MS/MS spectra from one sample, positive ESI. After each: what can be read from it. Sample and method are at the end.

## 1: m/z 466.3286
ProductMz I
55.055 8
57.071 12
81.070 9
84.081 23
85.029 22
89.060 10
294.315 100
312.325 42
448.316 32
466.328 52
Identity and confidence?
Ion C23H49NO6P+, likely [M+H]+ of C23H48NO6P; structure open. Class: Glycerophospholipids. Observed at 129 s. CE 40.
Candidates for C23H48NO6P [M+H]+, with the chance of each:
- CCCCCCCCC=CCCCCCCCCNCCOP(=O)(O)OCC(O)CO (in silico) 0.09
- CCCCCCCCC=CCCCCCCCCC(CN)OP(=O)(O)OCC(O)CO 0.07
- not listed 0.84

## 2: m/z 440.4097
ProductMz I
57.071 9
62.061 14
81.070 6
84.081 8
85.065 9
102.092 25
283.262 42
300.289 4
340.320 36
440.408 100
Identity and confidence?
Ion C27H54NO3+, likely [M+H]+ of C27H53NO3; structure open. Class: Fatty Acyls. Observed at 130 s. CE 40.
Candidates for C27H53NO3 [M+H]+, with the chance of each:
- CCCCCCCCCCCCCCCC(=O)OCCN1C(C)(C)CC(O)CC1(C)C (in silico) 0.20
- not listed 0.80

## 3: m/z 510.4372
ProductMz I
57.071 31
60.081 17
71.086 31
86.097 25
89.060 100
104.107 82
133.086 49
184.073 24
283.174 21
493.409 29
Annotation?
Composition C27H60NO7+; not identified further. Class: Organooxygen compounds. Observed at 136 s. CE 40.

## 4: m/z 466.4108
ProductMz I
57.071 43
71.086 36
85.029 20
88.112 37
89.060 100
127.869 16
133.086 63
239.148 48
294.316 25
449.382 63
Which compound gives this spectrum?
Composition C25H56NO6+; not identified further. Class: Organooxygen compounds. Observed at 141 s. CE 40.

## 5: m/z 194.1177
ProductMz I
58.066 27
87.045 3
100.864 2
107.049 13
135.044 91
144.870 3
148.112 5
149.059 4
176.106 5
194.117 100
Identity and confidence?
Unknown. Observed at 147 s. CE 40.

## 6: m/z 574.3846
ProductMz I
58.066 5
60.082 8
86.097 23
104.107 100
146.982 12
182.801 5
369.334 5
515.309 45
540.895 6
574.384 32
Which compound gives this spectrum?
Ion C28H58NNaO7P+, likely [M+Na]+ of C28H58NO7P; structure open. Class: Glycerophospholipids. Observed at 157 s. CE 40.

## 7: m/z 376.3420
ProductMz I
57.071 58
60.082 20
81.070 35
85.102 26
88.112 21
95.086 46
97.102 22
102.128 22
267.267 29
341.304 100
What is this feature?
Composition C21H46NO4+; not identified further. Class: Glycerolipids. Observed at 177 s. CE 40.

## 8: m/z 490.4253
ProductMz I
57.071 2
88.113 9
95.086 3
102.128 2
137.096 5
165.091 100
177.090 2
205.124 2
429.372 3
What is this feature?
Composition C31H56NO3+; not identified further. Observed at 200 s. CE 40.

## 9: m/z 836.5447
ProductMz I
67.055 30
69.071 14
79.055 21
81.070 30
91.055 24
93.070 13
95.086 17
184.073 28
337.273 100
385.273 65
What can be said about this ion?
Composition C46H79NO10P+; not identified further. Class: Glycerophospholipids. Observed at 227 s. CE 40.

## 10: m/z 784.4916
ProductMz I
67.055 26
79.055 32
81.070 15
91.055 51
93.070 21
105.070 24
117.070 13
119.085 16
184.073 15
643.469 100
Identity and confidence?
The ion is best explained as C45H71NO8P+. Observed at 245 s. CE 40.

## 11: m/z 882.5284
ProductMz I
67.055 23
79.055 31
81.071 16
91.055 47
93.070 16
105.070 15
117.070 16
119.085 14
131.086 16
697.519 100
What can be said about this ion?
Fragments are those of a phosphatidylserine. Mass fits PS 44:11, C50H76NO10P, as [M+H]+. Only the total of carbons and double bonds is known. Observed at 250 s. CE 40.

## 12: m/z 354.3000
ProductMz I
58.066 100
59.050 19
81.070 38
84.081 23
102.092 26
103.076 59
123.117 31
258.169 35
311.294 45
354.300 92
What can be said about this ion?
Composition C21H40NO3+; not identified further. Observed at 257 s. CE 40.

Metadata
Species: Mus musculus
MS platform: Thermo Q Exactive Plus Orbitrap
Study design: Cardiac lipidome changes were profiled in mice after transverse aortic constriction (TAC) or sham surgery at 3 days, 2 weeks and 8 weeks. Hepatocyte-specific and cardiomyocyte-specific Fgf21 knockout mice at 8 weeks post-TAC were compared with floxed controls to separate endocrine from autocrine FGF21 effects.
Genotype: Fgf21 floxed control (wild type)
Method: positive ion mode, reversed phase C18
Material: heart
Time: 2 weeks post-surgery
Treatment: sham surgery (control)
Dataset: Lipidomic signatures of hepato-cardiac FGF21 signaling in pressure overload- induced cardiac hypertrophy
